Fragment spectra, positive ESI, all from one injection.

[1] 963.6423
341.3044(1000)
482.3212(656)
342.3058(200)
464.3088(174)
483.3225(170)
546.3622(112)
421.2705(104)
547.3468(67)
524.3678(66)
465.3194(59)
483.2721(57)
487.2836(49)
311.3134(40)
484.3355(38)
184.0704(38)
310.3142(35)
The ion is C46H97N2O14P2+. Likely class: Glycerophospholipids. (p = 0.95). Observed at 6.4 min.

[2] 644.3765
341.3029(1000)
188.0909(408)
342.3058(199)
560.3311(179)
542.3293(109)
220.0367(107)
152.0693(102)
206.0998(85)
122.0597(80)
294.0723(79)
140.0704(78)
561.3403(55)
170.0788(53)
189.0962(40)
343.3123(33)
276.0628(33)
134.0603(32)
Likely formula C29H58NO12P ([M+H]+, ion C29H59NO12P+). Likely class: Glycerophospholipids. (p = 0.95). Observed at 6.2 min.
Assigned peaks: 122.0597 C7H8NO+; 140.0704 C7H10NO2+; 152.0693 C8H10NO2+; 188.0909 C8H14NO4+; 294.0723 C10H17NO7P+; 341.3029 C21H41O3+; 542.3293 C28H48NO9+; 560.3311 C28H51NO8P+ loss of CH8O4
Structure candidates for C29H58NO12P [M+H]+, most likely first: CCCCCCCCCCCCCCCCCC(=O)OCC(O)COP(=O)(O)OCCNCC1(O)OCC(O)C(O)C1O, p=32%; CCCCCCCCCCCCCCCCCC(=O)OC(CO)COP(=O)(O)OCCNCC1(O)OCC(O)C(O)C1O, p=17%; not listed, p=51%

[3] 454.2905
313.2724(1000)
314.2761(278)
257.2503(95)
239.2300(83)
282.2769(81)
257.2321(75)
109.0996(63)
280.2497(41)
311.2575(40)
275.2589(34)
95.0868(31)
Level 3: LPE 16:0 | C21H44NO7P | [M+H]+. Branching and the place of the chain on the backbone are not determined. Observed at 5.7 min.
Assigned peaks: 109.0996 C8H13+; 282.2769 C18H36NO+; 311.2575 C19H35O3+; 313.2724 C19H37O3+

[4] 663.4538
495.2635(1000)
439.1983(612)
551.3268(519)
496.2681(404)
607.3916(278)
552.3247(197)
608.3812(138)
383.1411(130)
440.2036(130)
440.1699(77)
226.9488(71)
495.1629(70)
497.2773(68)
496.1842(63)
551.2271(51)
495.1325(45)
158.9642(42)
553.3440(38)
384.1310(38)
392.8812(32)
[M+H]+ of C42H63O4P. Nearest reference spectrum Tris(2,4-di-tert-butylphenyl)phosphate, CC(C)(C)c1cc(C(C)(C)C)ccc1OP(=O)(Oc1ccc(C(C)(C)C)cc1C(C)(C)C)Oc1ccc(C(C)(C)C)cc1C(C)(C)C; the fit is partial, so an isomer is as likely. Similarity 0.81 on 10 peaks. Observed at 9.8 min.
Assigned peaks: 383.1411 C22H24O4P+; 495.2635 C30H40O4P+; 497.2773 C30H42O4P+; 551.3268 C34H48O4P+; 607.3916 C38H56O4P+ loss of C4H8

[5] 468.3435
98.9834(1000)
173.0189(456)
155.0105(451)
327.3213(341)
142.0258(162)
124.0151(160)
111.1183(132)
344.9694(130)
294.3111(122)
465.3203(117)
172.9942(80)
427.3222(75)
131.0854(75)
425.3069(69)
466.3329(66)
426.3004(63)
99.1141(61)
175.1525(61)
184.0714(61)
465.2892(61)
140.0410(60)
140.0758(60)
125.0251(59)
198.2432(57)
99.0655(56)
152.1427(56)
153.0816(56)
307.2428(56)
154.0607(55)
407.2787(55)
The ion is C23H51NO6P+. Likely class: Glycerophospholipids. (p = 1.00). Observed at 6.5 min.
Assigned peaks: 98.9834 H4O4P+; 124.0151 C2H7NO3P+; 131.0854 C10H11+; 142.0258 C2H9NO4P+; 152.1427 C10H18N+; 155.0105 C3H8O5P+; 173.0189 C3H10O6P+; 184.0714 C5H15NO4P+

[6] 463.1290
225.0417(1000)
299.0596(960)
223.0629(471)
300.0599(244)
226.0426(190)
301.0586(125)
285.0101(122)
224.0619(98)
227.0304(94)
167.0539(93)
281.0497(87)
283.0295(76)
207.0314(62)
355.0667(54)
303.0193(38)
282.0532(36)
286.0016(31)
The ion is C23H22F3N2O3S+. (p = 0.92). Observed at 7.1 min.
Assigned peaks: 167.0539 C6H12FO2S+; 281.0497 C16H7F2N2O+; 355.0667 C19H10F3N2O2+

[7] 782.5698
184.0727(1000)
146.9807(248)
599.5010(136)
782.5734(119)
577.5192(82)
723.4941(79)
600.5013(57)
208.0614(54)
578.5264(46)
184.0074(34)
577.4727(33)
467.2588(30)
The ion is C42H82NNaO8P+. (p = 0.97). Observed at 8.1 min.
Assigned peaks: 146.9807 C2H5NaO4P+; 723.4941 C39H73NaO8P+ loss of C3H9N

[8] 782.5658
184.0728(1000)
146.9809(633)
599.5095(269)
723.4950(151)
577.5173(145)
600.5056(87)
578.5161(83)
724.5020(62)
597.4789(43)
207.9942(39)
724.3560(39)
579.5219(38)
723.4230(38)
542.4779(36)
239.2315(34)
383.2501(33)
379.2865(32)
The ion is C42H82NNaO8P+. (p = 0.97). Observed at 7.4 min.
Assigned peaks: 146.9809 C2H5NaO4P+; 723.4950 C39H73NaO8P+ loss of C3H9N

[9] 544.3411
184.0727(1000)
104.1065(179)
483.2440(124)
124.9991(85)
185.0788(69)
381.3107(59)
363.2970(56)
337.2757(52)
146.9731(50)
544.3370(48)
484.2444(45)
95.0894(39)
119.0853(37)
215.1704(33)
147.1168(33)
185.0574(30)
Fragments are those of a lysophosphatidylcholine. Mass fits LPC 20:4, C28H50NO7P, as [M+H]+. The chain is known only by its carbons and double bonds. Observed at 5.8 min.
Assigned peaks: 104.1065 C5H14NO+; 124.9991 C2H6O4P+; 184.0727 C5H15NO4P+; 544.3370 C28H51NO7P+ precursor

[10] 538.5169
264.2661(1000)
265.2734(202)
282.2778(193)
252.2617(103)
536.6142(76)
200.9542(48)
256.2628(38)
Fragments are those of a ceramide. Mass fits Cer 18:1;O2/16:0, C34H67NO3, as [M+H]+. Observed at 9.4 min.
Assigned peaks: 264.2661 C18H34N+; 282.2778 C18H36NO+

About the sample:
Source given for the study: animalia
Instrument: maXis
Preparation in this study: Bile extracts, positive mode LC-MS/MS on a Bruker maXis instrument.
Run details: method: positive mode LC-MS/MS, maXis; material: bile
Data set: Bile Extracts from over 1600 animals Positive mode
